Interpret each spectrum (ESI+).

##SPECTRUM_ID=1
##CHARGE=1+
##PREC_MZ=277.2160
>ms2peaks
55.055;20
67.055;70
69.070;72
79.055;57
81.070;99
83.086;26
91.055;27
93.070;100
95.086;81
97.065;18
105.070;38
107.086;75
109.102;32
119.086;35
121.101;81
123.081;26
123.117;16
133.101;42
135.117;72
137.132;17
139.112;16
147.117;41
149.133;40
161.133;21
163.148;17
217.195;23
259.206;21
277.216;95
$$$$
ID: The ion is C18H29O2+. tR 11.0 min.
Assigned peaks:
  55.055 C4H7+
  67.055 C5H7+
  69.070 C5H9+
  79.055 C6H7+ (loss of C12H22O2)
  81.070 C6H9+ (loss of C12H20O2)
  83.086 C6H11+ (loss of C12H18O2)
  91.055 C7H7+ (loss of C11H22O2)
  93.070 C7H9+ (loss of C11H20O2)
  95.086 C7H11+ (loss of C11H18O2)
  97.065 C6H9O+ (loss of C12H20O)
  105.070 C8H9+ (loss of C10H20O2)
  107.086 C8H11+ (loss of C10H18O2)
  109.102 C8H13+ (loss of C10H16O2)
  119.086 C9H11+ (loss of C9H18O2)
  121.101 C9H13+ (loss of C9H16O2)
  123.081 C8H11O+ (loss of C10H18O)
  123.117 C9H15+ (loss of C9H14O2)
  133.101 C10H13+ (loss of C8H16O2)
  135.117 C10H15+ (loss of C8H14O2)
  137.132 C10H17+ (loss of C8H12O2)
  139.112 C9H15O+ (loss of C9H14O)
  147.117 C11H15+ (loss of C7H14O2)
  149.133 C11H17+ (loss of C7H12O2)
  161.133 C12H17+ (loss of C6H12O2)
  163.148 C12H19+ (loss of C6H10O2)
  217.195 C16H25+ (loss of C2H4O2)
  259.206 C18H27O+ (loss of H2O)
  277.216 precursor

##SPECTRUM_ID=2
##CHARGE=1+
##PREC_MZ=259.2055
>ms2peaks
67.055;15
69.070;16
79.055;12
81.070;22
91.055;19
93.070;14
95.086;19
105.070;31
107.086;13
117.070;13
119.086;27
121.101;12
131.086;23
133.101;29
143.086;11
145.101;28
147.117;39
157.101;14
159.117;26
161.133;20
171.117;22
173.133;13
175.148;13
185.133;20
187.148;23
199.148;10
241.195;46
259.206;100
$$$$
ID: The ion is C18H27O+. Co-elutes with scan 1, which gives this ion as a fragment: possibly formed in the source. tR 11.0 min.
Assigned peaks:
  67.055 C5H7+ (loss of C13H20O)
  69.070 C5H9+ (loss of C13H18O)
  79.055 C6H7+ (loss of C12H20O)
  81.070 C6H9+ (loss of C12H18O)
  91.055 C7H7+ (loss of C11H20O)
  93.070 C7H9+ (loss of C11H18O)
  95.086 C7H11+ (loss of C11H16O)
  105.070 C8H9+ (loss of C10H18O)
  107.086 C8H11+ (loss of C10H16O)
  117.070 C9H9+ (loss of C9H18O)
  119.086 C9H11+ (loss of C9H16O)
  121.101 C9H13+ (loss of C9H14O)
  131.086 C10H11+ (loss of C8H16O)
  133.101 C10H13+ (loss of C8H14O)
  143.086 C11H11+ (loss of C7H16O)
  145.101 C11H13+ (loss of C7H14O)
  147.117 C11H15+ (loss of C7H12O)
  157.101 C12H13+ (loss of C6H14O)
  159.117 C12H15+ (loss of C6H12O)
  161.133 C12H17+ (loss of C6H10O)
  171.117 C13H15+ (loss of C5H12O)
  173.133 C13H17+ (loss of C5H10O)
  175.148 C13H19+ (loss of C5H8O)
  185.133 C14H17+ (loss of C4H10O)
  187.148 C14H19+ (loss of C4H8O)
  199.148 C15H19+ (loss of C3H8O)
  241.195 C18H25+ (loss of H2O)
  259.206 precursor

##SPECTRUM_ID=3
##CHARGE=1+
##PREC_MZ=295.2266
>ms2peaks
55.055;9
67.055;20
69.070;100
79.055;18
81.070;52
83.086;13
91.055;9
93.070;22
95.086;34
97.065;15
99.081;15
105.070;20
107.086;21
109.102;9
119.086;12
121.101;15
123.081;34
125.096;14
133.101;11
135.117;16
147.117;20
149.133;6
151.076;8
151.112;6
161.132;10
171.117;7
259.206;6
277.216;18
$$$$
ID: The ion is C18H31O3+. tR 11.0 min.
Assigned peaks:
  55.055 C4H7+
  67.055 C5H7+
  69.070 C5H9+
  79.055 C6H7+
  81.070 C6H9+
  83.086 C6H11+
  91.055 C7H7+
  93.070 C7H9+
  95.086 C7H11+
  97.065 C6H9O+ (loss of C12H22O2)
  99.081 C6H11O+ (loss of C12H20O2)
  105.070 C8H9+ (loss of C10H22O3)
  107.086 C8H11+ (loss of C10H20O3)
  109.102 C8H13+ (loss of C10H18O3)
  119.086 C9H11+ (loss of C9H20O3)
  121.101 C9H13+ (loss of C9H18O3)
  123.081 C8H11O+ (loss of C10H20O2)
  125.096 C8H13O+ (loss of C10H18O2)
  133.101 C10H13+ (loss of C8H18O3)
  135.117 C10H15+ (loss of C8H16O3)
  147.117 C11H15+ (loss of C7H16O3)
  149.133 C11H17+ (loss of C7H14O3)
  151.076 C9H11O2+ (loss of C9H20O)
  151.112 C10H15O+ (loss of C8H16O2)
  161.132 C12H17+ (loss of C6H14O3)
  259.206 C18H27O+ (loss of 2 H2O)
  277.216 C18H29O2+ (loss of H2O)

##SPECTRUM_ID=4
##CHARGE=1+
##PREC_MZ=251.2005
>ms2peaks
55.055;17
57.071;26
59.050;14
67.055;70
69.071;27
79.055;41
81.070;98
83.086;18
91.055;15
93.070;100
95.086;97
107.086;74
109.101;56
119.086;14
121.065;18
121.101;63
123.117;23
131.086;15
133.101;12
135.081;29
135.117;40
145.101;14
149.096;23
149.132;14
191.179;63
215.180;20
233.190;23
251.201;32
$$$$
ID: Ion C16H27O2+, likely [M+H]+ of C16H26O2; structure open. Likely class: Fatty Acyls. tR 11.0 min.
Assigned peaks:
  55.055 C4H7+ (loss of C12H20O2)
  57.071 C4H9+ (loss of C12H18O2)
  59.050 C3H7O+ (loss of C13H20O)
  67.055 C5H7+ (loss of C11H20O2)
  69.071 C5H9+ (loss of C11H18O2)
  79.055 C6H7+ (loss of C10H20O2)
  81.070 C6H9+ (loss of C10H18O2)
  83.086 C6H11+ (loss of C10H16O2)
  91.055 C7H7+ (loss of C9H20O2)
  93.070 C7H9+ (loss of C9H18O2)
  95.086 C7H11+ (loss of C9H16O2)
  107.086 C8H11+ (loss of C8H16O2)
  109.101 C8H13+ (loss of C8H14O2)
  119.086 C9H11+ (loss of C7H16O2)
  121.065 C8H9O+ (loss of C8H18O)
  121.101 C9H13+ (loss of C7H14O2)
  123.117 C9H15+ (loss of C7H12O2)
  131.086 C10H11+ (loss of C6H16O2)
  133.101 C10H13+ (loss of C6H14O2)
  135.081 C9H11O+ (loss of C7H16O)
  135.117 C10H15+ (loss of C6H12O2)
  149.096 C10H13O+ (loss of C6H14O)
  149.132 C11H17+ (loss of C5H10O2)
  191.179 C14H23+ (loss of C2H4O2)
  215.180 C16H23+ (loss of 2 H2O)
  233.190 C16H25O+ (loss of H2O)
  251.201 precursor

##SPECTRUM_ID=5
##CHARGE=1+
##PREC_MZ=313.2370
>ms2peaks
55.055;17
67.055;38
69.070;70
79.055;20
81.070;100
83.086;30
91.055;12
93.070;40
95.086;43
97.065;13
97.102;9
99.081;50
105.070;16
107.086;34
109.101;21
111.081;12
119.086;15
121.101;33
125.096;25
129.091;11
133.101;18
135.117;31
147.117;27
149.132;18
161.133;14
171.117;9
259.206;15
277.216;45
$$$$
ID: Ion C18H33O4+, likely [M+H]+ of C18H32O4; structure open. tR 11.0 min.
Assigned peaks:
  55.055 C4H7+
  67.055 C5H7+
  69.070 C5H9+
  79.055 C6H7+
  81.070 C6H9+
  83.086 C6H11+
  91.055 C7H7+
  93.070 C7H9+
  95.086 C7H11+
  97.065 C6H9O+
  97.102 C7H13+
  99.081 C6H11O+
  105.070 C8H9+
  107.086 C8H11+
  109.101 C8H13+
  111.081 C7H11O+
  119.086 C9H11+ (loss of C9H22O4)
  121.101 C9H13+ (loss of C9H20O4)
  125.096 C8H13O+ (loss of C10H20O3)
  129.091 C7H13O2+ (loss of C11H20O2)
  133.101 C10H13+ (loss of C8H20O4)
  135.117 C10H15+ (loss of C8H18O4)
  147.117 C11H15+ (loss of C7H18O4)
  149.132 C11H17+ (loss of C7H16O4)
  161.133 C12H17+ (loss of C6H16O4)
  171.117 C13H15+ (loss of C5H18O4)
  259.206 C18H27O+ (loss of 3 H2O)

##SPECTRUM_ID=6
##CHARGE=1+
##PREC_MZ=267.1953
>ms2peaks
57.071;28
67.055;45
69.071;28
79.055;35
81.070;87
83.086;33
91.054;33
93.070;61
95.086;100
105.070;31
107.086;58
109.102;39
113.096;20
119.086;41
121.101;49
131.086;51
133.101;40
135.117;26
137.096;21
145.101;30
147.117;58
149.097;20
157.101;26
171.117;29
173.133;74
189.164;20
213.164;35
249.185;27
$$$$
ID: The ion is C16H27O3+. tR 11.0 min.
Assigned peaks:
  57.071 C4H9+
  67.055 C5H7+
  69.071 C5H9+ (loss of C11H18O3)
  79.055 C6H7+ (loss of C10H20O3)
  81.070 C6H9+ (loss of C10H18O3)
  83.086 C6H11+ (loss of C10H16O3)
  91.054 C7H7+ (loss of C9H20O3)
  93.070 C7H9+ (loss of C9H18O3)
  95.086 C7H11+ (loss of C9H16O3)
  105.070 C8H9+ (loss of C8H18O3)
  107.086 C8H11+ (loss of C8H16O3)
  109.102 C8H13+ (loss of C8H14O3)
  113.096 C7H13O+ (loss of C9H14O2)
  119.086 C9H11+ (loss of C7H16O3)
  121.101 C9H13+ (loss of C7H14O3)
  131.086 C10H11+ (loss of C6H16O3)
  133.101 C10H13+ (loss of C6H14O3)
  135.117 C10H15+ (loss of C6H12O3)
  137.096 C9H13O+ (loss of C7H14O2)
  145.101 C11H13+ (loss of C5H14O3)
  147.117 C11H15+ (loss of C5H12O3)
  149.097 C10H13O+ (loss of C6H14O2)
  171.117 C13H15+ (loss of C3H12O3)
  173.133 C13H17+ (loss of C3H10O3)
  189.164 C14H21+ (loss of C2H6O3)
  213.164 C16H21+ (loss of 3 H2O)
  249.185 C16H25O2+ (loss of H2O)

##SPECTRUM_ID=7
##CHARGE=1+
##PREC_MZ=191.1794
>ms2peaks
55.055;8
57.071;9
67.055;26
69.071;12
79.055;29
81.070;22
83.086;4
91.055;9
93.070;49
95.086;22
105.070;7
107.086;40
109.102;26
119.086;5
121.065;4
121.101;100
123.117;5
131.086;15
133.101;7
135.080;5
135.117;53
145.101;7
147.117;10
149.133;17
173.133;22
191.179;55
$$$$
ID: The ion is C14H23+. tR 11.1 min.
Assigned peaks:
  55.055 C4H7+ (loss of C10H16)
  57.071 C4H9+ (loss of C10H14)
  67.055 C5H7+ (loss of C9H16)
  69.071 C5H9+ (loss of C9H14)
  79.055 C6H7+ (loss of C8H16)
  81.070 C6H9+ (loss of C8H14)
  83.086 C6H11+ (loss of C8H12)
  91.055 C7H7+ (loss of C7H16)
  93.070 C7H9+ (loss of C7H14)
  95.086 C7H11+ (loss of C7H12)
  105.070 C8H9+ (loss of C6H14)
  107.086 C8H11+ (loss of C6H12)
  109.102 C8H13+ (loss of C6H10)
  119.086 C9H11+ (loss of C5H12)
  121.101 C9H13+ (loss of C5H10)
  123.117 C9H15+ (loss of C5H8)
  133.101 C10H13+ (loss of C4H10)
  135.117 C10H15+ (loss of C4H8)
  147.117 C11H15+ (loss of C3H8)
  149.133 C11H17+ (loss of C3H6)
  191.179 precursor

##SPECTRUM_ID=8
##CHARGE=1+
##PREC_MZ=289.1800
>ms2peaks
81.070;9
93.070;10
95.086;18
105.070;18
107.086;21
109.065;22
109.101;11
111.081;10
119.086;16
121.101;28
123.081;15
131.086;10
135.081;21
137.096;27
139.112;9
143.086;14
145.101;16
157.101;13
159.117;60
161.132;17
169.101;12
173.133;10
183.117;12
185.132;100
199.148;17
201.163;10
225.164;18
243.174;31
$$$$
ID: The ion is C18H25O3+. tR 11.1 min.
Assigned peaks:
  81.070 C6H9+
  93.070 C7H9+ (loss of C11H16O3)
  95.086 C7H11+ (loss of C11H14O3)
  105.070 C8H9+ (loss of C10H16O3)
  107.086 C8H11+ (loss of C10H14O3)
  109.065 C7H9O+ (loss of C11H16O2)
  109.101 C8H13+ (loss of C10H12O3)
  111.081 C7H11O+ (loss of C11H14O2)
  119.086 C9H11+ (loss of C9H14O3)
  121.101 C9H13+ (loss of C9H12O3)
  123.081 C8H11O+ (loss of C10H14O2)
  131.086 C10H11+ (loss of C8H14O3)
  135.081 C9H11O+ (loss of C9H14O2)
  137.096 C9H13O+ (loss of C9H12O2)
  139.112 C9H15O+ (loss of C9H10O2)
  143.086 C11H11+ (loss of C7H14O3)
  145.101 C11H13+ (loss of C7H12O3)
  157.101 C12H13+ (loss of C6H12O3)
  159.117 C12H15+ (loss of C6H10O3)
  161.132 C12H17+ (loss of C6H8O3)
  169.101 C13H13+ (loss of C5H12O3)
  173.133 C13H17+ (loss of C5H8O3)
  183.117 C14H15+ (loss of C4H10O3)
  185.132 C14H17+ (loss of C4H8O3)
  199.148 C15H19+ (loss of C3H6O3)
  201.163 C15H21+ (loss of C3H4O3)
  225.164 C17H21+ (loss of CH2O2 + H2O)
  243.174 C17H23O+ (loss of CH2O2)

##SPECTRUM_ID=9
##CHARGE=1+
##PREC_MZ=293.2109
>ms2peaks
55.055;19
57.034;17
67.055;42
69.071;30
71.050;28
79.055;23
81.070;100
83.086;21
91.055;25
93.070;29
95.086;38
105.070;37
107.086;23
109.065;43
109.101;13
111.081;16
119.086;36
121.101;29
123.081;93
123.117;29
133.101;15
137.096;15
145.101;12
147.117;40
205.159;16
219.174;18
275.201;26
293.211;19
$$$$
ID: The ion is C18H29O3+. tR 11.1 min.
Assigned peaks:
  55.055 C4H7+
  57.034 C3H5O+
  67.055 C5H7+
  69.071 C5H9+
  71.050 C4H7O+
  79.055 C6H7+
  81.070 C6H9+
  83.086 C6H11+
  91.055 C7H7+
  93.070 C7H9+
  95.086 C7H11+ (loss of C11H18O3)
  105.070 C8H9+ (loss of C10H20O3)
  107.086 C8H11+ (loss of C10H18O3)
  109.065 C7H9O+ (loss of C11H20O2)
  109.101 C8H13+ (loss of C10H16O3)
  111.081 C7H11O+ (loss of C11H18O2)
  119.086 C9H11+ (loss of C9H18O3)
  121.101 C9H13+ (loss of C9H16O3)
  123.081 C8H11O+ (loss of C10H18O2)
  123.117 C9H15+ (loss of C9H14O3)
  133.101 C10H13+ (loss of C8H16O3)
  137.096 C9H13O+ (loss of C9H16O2)
  145.101 C11H13+ (loss of C7H16O3)
  147.117 C11H15+ (loss of C7H14O3)
  205.159 C14H21O+ (loss of C4H8O2)
  219.174 C15H23O+ (loss of C3H6O2)
  275.201 C18H27O2+ (loss of H2O)
  293.211 precursor

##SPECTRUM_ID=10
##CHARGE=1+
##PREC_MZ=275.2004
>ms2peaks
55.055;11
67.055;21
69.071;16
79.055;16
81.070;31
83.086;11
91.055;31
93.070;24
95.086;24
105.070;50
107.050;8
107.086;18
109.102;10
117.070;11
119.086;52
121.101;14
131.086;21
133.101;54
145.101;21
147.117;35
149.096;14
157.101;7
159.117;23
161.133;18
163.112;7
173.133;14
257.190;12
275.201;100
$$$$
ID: The ion is C18H27O2+. Co-elutes with scan 9, which gives this ion as a fragment: possibly formed in the source. tR 11.1 min.
Assigned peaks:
  55.055 C4H7+
  67.055 C5H7+
  69.071 C5H9+
  79.055 C6H7+ (loss of C12H20O2)
  81.070 C6H9+ (loss of C12H18O2)
  83.086 C6H11+ (loss of C12H16O2)
  91.055 C7H7+ (loss of C11H20O2)
  93.070 C7H9+ (loss of C11H18O2)
  95.086 C7H11+ (loss of C11H16O2)
  105.070 C8H9+ (loss of C10H18O2)
  107.050 C7H7O+ (loss of C11H20O)
  107.086 C8H11+ (loss of C10H16O2)
  109.102 C8H13+ (loss of C10H14O2)
  117.070 C9H9+ (loss of C9H18O2)
  119.086 C9H11+ (loss of C9H16O2)
  121.101 C9H13+ (loss of C9H14O2)
  131.086 C10H11+ (loss of C8H16O2)
  133.101 C10H13+ (loss of C8H14O2)
  145.101 C11H13+ (loss of C7H14O2)
  147.117 C11H15+ (loss of C7H12O2)
  149.096 C10H13O+ (loss of C8H14O)
  157.101 C12H13+ (loss of C6H14O2)
  159.117 C12H15+ (loss of C6H12O2)
  161.133 C12H17+ (loss of C6H10O2)
  163.112 C11H15O+ (loss of C7H12O)
  173.133 C13H17+ (loss of C5H10O2)
  257.190 C18H25O+ (loss of H2O)
  275.201 precursor

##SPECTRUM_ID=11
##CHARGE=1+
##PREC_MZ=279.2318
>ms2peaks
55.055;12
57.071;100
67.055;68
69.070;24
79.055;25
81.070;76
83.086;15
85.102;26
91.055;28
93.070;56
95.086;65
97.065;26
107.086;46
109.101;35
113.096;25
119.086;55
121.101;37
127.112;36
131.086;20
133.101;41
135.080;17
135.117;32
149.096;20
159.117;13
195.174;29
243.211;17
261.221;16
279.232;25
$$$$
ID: The ion is C18H31O2+. tR 11.1 min.
Assigned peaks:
  55.055 C4H7+
  57.071 C4H9+
  67.055 C5H7+
  69.070 C5H9+
  79.055 C6H7+
  81.070 C6H9+ (loss of C12H22O2)
  83.086 C6H11+ (loss of C12H20O2)
  85.102 C6H13+ (loss of C12H18O2)
  91.055 C7H7+ (loss of C11H24O2)
  93.070 C7H9+ (loss of C11H22O2)
  95.086 C7H11+ (loss of C11H20O2)
  97.065 C6H9O+ (loss of C12H22O)
  107.086 C8H11+ (loss of C10H20O2)
  109.101 C8H13+ (loss of C10H18O2)
  113.096 C7H13O+ (loss of C11H18O)
  119.086 C9H11+ (loss of C9H20O2)
  121.101 C9H13+ (loss of C9H18O2)
  127.112 C8H15O+ (loss of C10H16O)
  131.086 C10H11+ (loss of C8H20O2)
  133.101 C10H13+ (loss of C8H18O2)
  135.080 C9H11O+ (loss of C9H20O)
  135.117 C10H15+ (loss of C8H16O2)
  149.096 C10H13O+ (loss of C8H18O)
  195.174 C13H23O+ (loss of C5H8O)
  243.211 C18H27+ (loss of 2 H2O)
  279.232 precursor

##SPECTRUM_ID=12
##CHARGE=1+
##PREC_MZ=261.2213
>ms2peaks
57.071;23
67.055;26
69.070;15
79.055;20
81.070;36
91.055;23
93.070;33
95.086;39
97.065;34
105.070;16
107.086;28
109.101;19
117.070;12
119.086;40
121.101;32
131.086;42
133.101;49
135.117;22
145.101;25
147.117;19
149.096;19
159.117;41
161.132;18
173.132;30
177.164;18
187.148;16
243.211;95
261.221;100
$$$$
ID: The ion is C18H29O+. Likely class: Fatty Acyls. Possibly an in-source product of scan 11. tR 11.1 min.
Assigned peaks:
  57.071 C4H9+
  67.055 C5H7+ (loss of C13H22O)
  69.070 C5H9+ (loss of C13H20O)
  79.055 C6H7+ (loss of C12H22O)
  81.070 C6H9+ (loss of C12H20O)
  91.055 C7H7+ (loss of C11H22O)
  93.070 C7H9+ (loss of C11H20O)
  95.086 C7H11+ (loss of C11H18O)
  97.065 C6H9O+ (loss of C12H20)
  105.070 C8H9+ (loss of C10H20O)
  107.086 C8H11+ (loss of C10H18O)
  109.101 C8H13+ (loss of C10H16O)
  117.070 C9H9+ (loss of C9H20O)
  119.086 C9H11+ (loss of C9H18O)
  121.101 C9H13+ (loss of C9H16O)
  131.086 C10H11+ (loss of C8H18O)
  133.101 C10H13+ (loss of C8H16O)
  135.117 C10H15+ (loss of C8H14O)
  145.101 C11H13+ (loss of C7H16O)
  147.117 C11H15+ (loss of C7H14O)
  149.096 C10H13O+ (loss of C8H16)
  159.117 C12H15+ (loss of C6H14O)
  161.132 C12H17+ (loss of C6H12O)
  173.132 C13H17+ (loss of C5H12O)
  177.164 C13H21+ (loss of C5H8O)
  187.148 C14H19+ (loss of C4H10O)
  243.211 C18H27+ (loss of H2O)
  261.221 precursor

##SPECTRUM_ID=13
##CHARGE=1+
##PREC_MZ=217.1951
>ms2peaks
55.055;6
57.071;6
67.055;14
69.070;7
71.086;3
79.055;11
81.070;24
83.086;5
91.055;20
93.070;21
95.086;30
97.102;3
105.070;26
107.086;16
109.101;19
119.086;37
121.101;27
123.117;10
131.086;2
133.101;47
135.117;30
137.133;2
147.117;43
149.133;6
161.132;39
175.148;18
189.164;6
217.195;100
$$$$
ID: The ion is C16H25+. tR 11.1 min.
Assigned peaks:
  55.055 C4H7+ (loss of C12H18)
  57.071 C4H9+ (loss of C12H16)
  67.055 C5H7+ (loss of C11H18)
  69.070 C5H9+ (loss of C11H16)
  71.086 C5H11+ (loss of C11H14)
  79.055 C6H7+ (loss of C10H18)
  81.070 C6H9+ (loss of C10H16)
  83.086 C6H11+ (loss of C10H14)
  91.055 C7H7+ (loss of C9H18)
  93.070 C7H9+ (loss of C9H16)
  95.086 C7H11+ (loss of C9H14)
  97.102 C7H13+ (loss of C9H12)
  105.070 C8H9+ (loss of C8H16)
  107.086 C8H11+ (loss of C8H14)
  109.101 C8H13+ (loss of C8H12)
  119.086 C9H11+ (loss of C7H14)
  121.101 C9H13+ (loss of C7H12)
  123.117 C9H15+ (loss of C7H10)
  131.086 C10H11+ (loss of C6H14)
  133.101 C10H13+ (loss of C6H12)
  135.117 C10H15+ (loss of C6H10)
  137.133 C10H17+ (loss of C6H8)
  147.117 C11H15+ (loss of C5H10)
  149.133 C11H17+ (loss of C5H8)
  161.132 C12H17+ (loss of C4H8)
  175.148 C13H19+ (loss of C3H6)
  189.164 C14H21+ (loss of C2H4)
  217.195 precursor

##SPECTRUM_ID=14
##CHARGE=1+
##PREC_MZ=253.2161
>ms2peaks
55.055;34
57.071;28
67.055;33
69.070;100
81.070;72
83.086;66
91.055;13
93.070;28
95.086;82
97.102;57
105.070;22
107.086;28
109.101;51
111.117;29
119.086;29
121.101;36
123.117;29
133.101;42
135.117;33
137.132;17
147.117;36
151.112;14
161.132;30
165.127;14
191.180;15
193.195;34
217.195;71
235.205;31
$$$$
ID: The ion is C16H29O2+. tR 11.1 min.
Assigned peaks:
  55.055 C4H7+ (loss of C12H22O2)
  57.071 C4H9+ (loss of C12H20O2)
  67.055 C5H7+ (loss of C11H22O2)
  69.070 C5H9+ (loss of C11H20O2)
  81.070 C6H9+ (loss of C10H20O2)
  83.086 C6H11+ (loss of C10H18O2)
  91.055 C7H7+ (loss of C9H22O2)
  93.070 C7H9+ (loss of C9H20O2)
  95.086 C7H11+ (loss of C9H18O2)
  97.102 C7H13+ (loss of C9H16O2)
  105.070 C8H9+ (loss of C8H20O2)
  107.086 C8H11+ (loss of C8H18O2)
  109.101 C8H13+ (loss of C8H16O2)
  111.117 C8H15+ (loss of C8H14O2)
  119.086 C9H11+ (loss of C7H18O2)
  121.101 C9H13+ (loss of C7H16O2)
  123.117 C9H15+ (loss of C7H14O2)
  133.101 C10H13+ (loss of C6H16O2)
  135.117 C10H15+ (loss of C6H14O2)
  137.132 C10H17+ (loss of C6H12O2)
  151.112 C10H15O+ (loss of C6H14O)
  165.127 C11H17O+ (loss of C5H12O)
  191.180 C14H23+ (loss of C2H6O2)
  193.195 C14H25+ (loss of C2H4O2)
  217.195 C16H25+ (loss of 2 H2O)
  235.205 C16H27O+ (loss of H2O)

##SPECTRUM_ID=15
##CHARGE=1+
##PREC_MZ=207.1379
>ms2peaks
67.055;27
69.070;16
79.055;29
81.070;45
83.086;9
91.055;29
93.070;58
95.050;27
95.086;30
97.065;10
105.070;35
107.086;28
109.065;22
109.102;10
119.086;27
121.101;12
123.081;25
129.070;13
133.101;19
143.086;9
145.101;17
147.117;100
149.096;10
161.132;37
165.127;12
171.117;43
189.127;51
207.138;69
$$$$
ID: The ion is C13H19O2+. tR 11.1 min.
Assigned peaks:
  67.055 C5H7+ (loss of C8H12O2)
  69.070 C5H9+ (loss of C8H10O2)
  79.055 C6H7+ (loss of C7H12O2)
  81.070 C6H9+ (loss of C7H10O2)
  83.086 C6H11+ (loss of C7H8O2)
  91.055 C7H7+ (loss of C6H12O2)
  93.070 C7H9+ (loss of C6H10O2)
  95.050 C6H7O+ (loss of C7H12O)
  95.086 C7H11+ (loss of C6H8O2)
  97.065 C6H9O+ (loss of C7H10O)
  105.070 C8H9+ (loss of C5H10O2)
  107.086 C8H11+ (loss of C5H8O2)
  109.065 C7H9O+ (loss of C6H10O)
  109.102 C8H13+ (loss of C5H6O2)
  119.086 C9H11+ (loss of C4H8O2)
  121.101 C9H13+ (loss of C4H6O2)
  123.081 C8H11O+ (loss of C5H8O)
  129.070 C10H9+ (loss of C3H10O2)
  133.101 C10H13+ (loss of C3H6O2)
  143.086 C11H11+ (loss of C2H8O2)
  145.101 C11H13+ (loss of C2H6O2)
  147.117 C11H15+ (loss of C2H4O2)
  149.096 C10H13O+ (loss of C3H6O)
  161.132 C12H17+ (loss of CH2O2)
  165.127 C11H17O+ (loss of C2H2O)
  171.117 C13H15+ (loss of 2 H2O)
  189.127 C13H17O+ (loss of H2O)
  207.138 precursor

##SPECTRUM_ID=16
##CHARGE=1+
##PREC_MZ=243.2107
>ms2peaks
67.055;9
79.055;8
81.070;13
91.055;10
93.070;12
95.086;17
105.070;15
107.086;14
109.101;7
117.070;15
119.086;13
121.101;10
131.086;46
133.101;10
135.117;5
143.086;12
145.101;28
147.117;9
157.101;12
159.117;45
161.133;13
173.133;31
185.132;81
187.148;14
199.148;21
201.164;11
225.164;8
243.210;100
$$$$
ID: The ion is C18H27+. Co-elutes with scan 11, which gives this ion as a fragment: possibly formed in the source. tR 11.1 min.
Assigned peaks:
  67.055 C5H7+ (loss of C13H20)
  79.055 C6H7+ (loss of C12H20)
  81.070 C6H9+ (loss of C12H18)
  91.055 C7H7+ (loss of C11H20)
  93.070 C7H9+ (loss of C11H18)
  95.086 C7H11+ (loss of C11H16)
  105.070 C8H9+ (loss of C10H18)
  107.086 C8H11+ (loss of C10H16)
  109.101 C8H13+ (loss of C10H14)
  117.070 C9H9+ (loss of C9H18)
  119.086 C9H11+ (loss of C9H16)
  121.101 C9H13+ (loss of C9H14)
  131.086 C10H11+ (loss of C8H16)
  133.101 C10H13+ (loss of C8H14)
  135.117 C10H15+ (loss of C8H12)
  143.086 C11H11+ (loss of C7H16)
  145.101 C11H13+ (loss of C7H14)
  147.117 C11H15+ (loss of C7H12)
  157.101 C12H13+ (loss of C6H14)
  159.117 C12H15+ (loss of C6H12)
  161.133 C12H17+ (loss of C6H10)
  173.133 C13H17+ (loss of C5H10)
  185.132 C14H17+ (loss of C4H10)
  187.148 C14H19+ (loss of C4H8)
  199.148 C15H19+ (loss of C3H8)
  201.164 C15H21+ (loss of C3H6)
  243.210 precursor

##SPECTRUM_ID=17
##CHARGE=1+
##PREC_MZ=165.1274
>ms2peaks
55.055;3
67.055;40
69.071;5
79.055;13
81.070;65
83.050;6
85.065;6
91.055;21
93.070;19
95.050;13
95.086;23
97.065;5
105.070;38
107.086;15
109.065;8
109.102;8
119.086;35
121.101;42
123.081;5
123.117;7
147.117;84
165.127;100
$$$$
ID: The ion is C11H17O+. tR 11.1 min.
Assigned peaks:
  55.055 C4H7+ (loss of C7H10O)
  67.055 C5H7+ (loss of C6H10O)
  69.071 C5H9+ (loss of C6H8O)
  79.055 C6H7+ (loss of C5H10O)
  81.070 C6H9+ (loss of C5H8O)
  83.050 C5H7O+ (loss of C6H10)
  85.065 C5H9O+ (loss of C6H8)
  91.055 C7H7+ (loss of C4H10O)
  93.070 C7H9+ (loss of C4H8O)
  95.050 C6H7O+ (loss of C5H10)
  95.086 C7H11+ (loss of C4H6O)
  97.065 C6H9O+ (loss of C5H8)
  105.070 C8H9+ (loss of C3H8O)
  107.086 C8H11+ (loss of C3H6O)
  109.065 C7H9O+ (loss of C4H8)
  109.102 C8H13+ (loss of C3H4O)
  119.086 C9H11+ (loss of C2H6O)
  121.101 C9H13+ (loss of C2H4O)
  123.081 C8H11O+ (loss of C3H6)
  123.117 C9H15+ (loss of C2H2O)
  147.117 C11H15+ (loss of H2O)
  165.127 precursor

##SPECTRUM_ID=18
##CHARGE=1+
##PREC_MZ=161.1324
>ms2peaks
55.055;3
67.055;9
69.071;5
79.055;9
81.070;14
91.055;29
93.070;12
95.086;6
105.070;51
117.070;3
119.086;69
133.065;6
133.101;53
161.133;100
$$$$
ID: The ion is C12H17+. Co-elutes with scan 12, which gives this ion as a fragment: possibly formed in the source. tR 11.1 min.
Assigned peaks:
  55.055 C4H7+ (loss of C8H10)
  67.055 C5H7+ (loss of C7H10)
  69.071 C5H9+ (loss of C7H8)
  79.055 C6H7+ (loss of C6H10)
  81.070 C6H9+ (loss of C6H8)
  91.055 C7H7+ (loss of C5H10)
  93.070 C7H9+ (loss of C5H8)
  95.086 C7H11+ (loss of C5H6)
  105.070 C8H9+ (loss of C4H8)
  117.070 C9H9+ (loss of C3H8)
  119.086 C9H11+ (loss of C3H6)
  133.101 C10H13+ (loss of C2H4)
  161.133 precursor

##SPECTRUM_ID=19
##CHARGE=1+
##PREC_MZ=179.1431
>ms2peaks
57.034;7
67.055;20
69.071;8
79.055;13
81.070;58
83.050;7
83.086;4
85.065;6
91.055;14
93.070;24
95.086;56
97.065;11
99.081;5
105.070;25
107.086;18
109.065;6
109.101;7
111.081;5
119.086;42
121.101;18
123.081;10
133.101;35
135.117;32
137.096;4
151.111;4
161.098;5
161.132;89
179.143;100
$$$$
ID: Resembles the [M+H-2H2O]+ spectrum of 12-Hydroxy lauric acid (O=C(O)CCCCCCCCCCCO, m/z 181.1587); the precursor differs by -H2. That gives C12H19O+. The link is tentative. tR 11.1 min.
Assigned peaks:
  57.034 C3H5O+ (loss of C9H14)
  67.055 C5H7+ (loss of C7H12O)
  69.071 C5H9+ (loss of C7H10O)
  79.055 C6H7+ (loss of C6H12O)
  81.070 C6H9+ (loss of C6H10O)
  83.050 C5H7O+ (loss of C7H12)
  83.086 C6H11+ (loss of C6H8O)
  85.065 C5H9O+ (loss of C7H10)
  91.055 C7H7+ (loss of C5H12O)
  93.070 C7H9+ (loss of C5H10O)
  95.086 C7H11+ (loss of C5H8O)
  97.065 C6H9O+ (loss of C6H10)
  99.081 C6H11O+ (loss of C6H8)
  105.070 C8H9+ (loss of C4H10O)
  107.086 C8H11+ (loss of C4H8O)
  109.065 C7H9O+ (loss of C5H10)
  109.101 C8H13+ (loss of C4H6O)
  111.081 C7H11O+ (loss of C5H8)
  119.086 C9H11+ (loss of C3H8O)
  121.101 C9H13+ (loss of C3H6O)
  123.081 C8H11O+ (loss of C4H8)
  133.101 C10H13+ (loss of C2H6O)
  135.117 C10H15+ (loss of C2H4O)
  137.096 C9H13O+ (loss of C3H6)
  161.132 C12H17+ (loss of H2O)
  179.143 precursor

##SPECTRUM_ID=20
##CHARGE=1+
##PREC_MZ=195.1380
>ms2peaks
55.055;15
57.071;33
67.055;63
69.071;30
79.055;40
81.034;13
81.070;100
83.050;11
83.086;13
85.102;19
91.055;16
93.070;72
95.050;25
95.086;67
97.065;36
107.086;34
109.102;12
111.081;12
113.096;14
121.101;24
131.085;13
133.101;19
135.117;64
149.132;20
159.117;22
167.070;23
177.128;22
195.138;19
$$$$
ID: The ion is C12H19O2+. tR 11.1 min.
Assigned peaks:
  55.055 C4H7+ (loss of C8H12O2)
  57.071 C4H9+ (loss of C8H10O2)
  67.055 C5H7+ (loss of C7H12O2)
  69.071 C5H9+ (loss of C7H10O2)
  79.055 C6H7+ (loss of C6H12O2)
  81.034 C5H5O+ (loss of C7H14O)
  81.070 C6H9+ (loss of C6H10O2)
  83.050 C5H7O+ (loss of C7H12O)
  83.086 C6H11+ (loss of C6H8O2)
  85.102 C6H13+ (loss of C6H6O2)
  91.055 C7H7+ (loss of C5H12O2)
  93.070 C7H9+ (loss of C5H10O2)
  95.050 C6H7O+ (loss of C6H12O)
  95.086 C7H11+ (loss of C5H8O2)
  97.065 C6H9O+ (loss of C6H10O)
  107.086 C8H11+ (loss of C4H8O2)
  109.102 C8H13+ (loss of C4H6O2)
  111.081 C7H11O+ (loss of C5H8O)
  113.096 C7H13O+ (loss of C5H6O)
  121.101 C9H13+ (loss of C3H6O2)
  131.085 C10H11+ (loss of C2H8O2)
  133.101 C10H13+ (loss of C2H6O2)
  135.117 C10H15+ (loss of C2H4O2)
  149.132 C11H17+ (loss of CH2O2)
  159.117 C12H15+ (loss of 2 H2O)
  177.128 C12H17O+ (loss of H2O)
  195.138 precursor

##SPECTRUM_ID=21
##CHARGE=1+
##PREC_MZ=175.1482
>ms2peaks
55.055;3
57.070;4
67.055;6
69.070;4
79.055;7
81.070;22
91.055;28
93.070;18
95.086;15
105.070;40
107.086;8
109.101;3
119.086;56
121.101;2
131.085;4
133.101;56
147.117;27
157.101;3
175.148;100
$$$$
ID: The ion is C13H19+. tR 11.1 min.
Assigned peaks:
  55.055 C4H7+ (loss of C9H12)
  57.070 C4H9+ (loss of C9H10)
  67.055 C5H7+ (loss of C8H12)
  69.070 C5H9+ (loss of C8H10)
  79.055 C6H7+ (loss of C7H12)
  81.070 C6H9+ (loss of C7H10)
  91.055 C7H7+ (loss of C6H12)
  93.070 C7H9+ (loss of C6H10)
  95.086 C7H11+ (loss of C6H8)
  105.070 C8H9+ (loss of C5H10)
  107.086 C8H11+ (loss of C5H8)
  109.101 C8H13+ (loss of C5H6)
  119.086 C9H11+ (loss of C4H8)
  121.101 C9H13+ (loss of C4H6)
  131.085 C10H11+ (loss of C3H8)
  133.101 C10H13+ (loss of C3H6)
  147.117 C11H15+ (loss of C2H4)
  175.148 precursor

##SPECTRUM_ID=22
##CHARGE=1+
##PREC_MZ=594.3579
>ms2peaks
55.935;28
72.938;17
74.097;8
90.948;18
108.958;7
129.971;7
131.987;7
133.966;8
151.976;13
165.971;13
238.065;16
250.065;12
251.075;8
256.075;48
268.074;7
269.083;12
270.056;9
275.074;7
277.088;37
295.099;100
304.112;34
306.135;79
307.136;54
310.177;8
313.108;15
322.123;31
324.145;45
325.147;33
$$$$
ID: No annotation. tR 11.2 min.

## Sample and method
Organism: Phormidium molle SAG 26.99
Mass spectrometer: Q Exactive HF
Sample: method: C18 reverse phase, positive ESI, Q Exactive HF; extract: solid-phase extraction of supernatant; material: culture supernatant (SPE)
Data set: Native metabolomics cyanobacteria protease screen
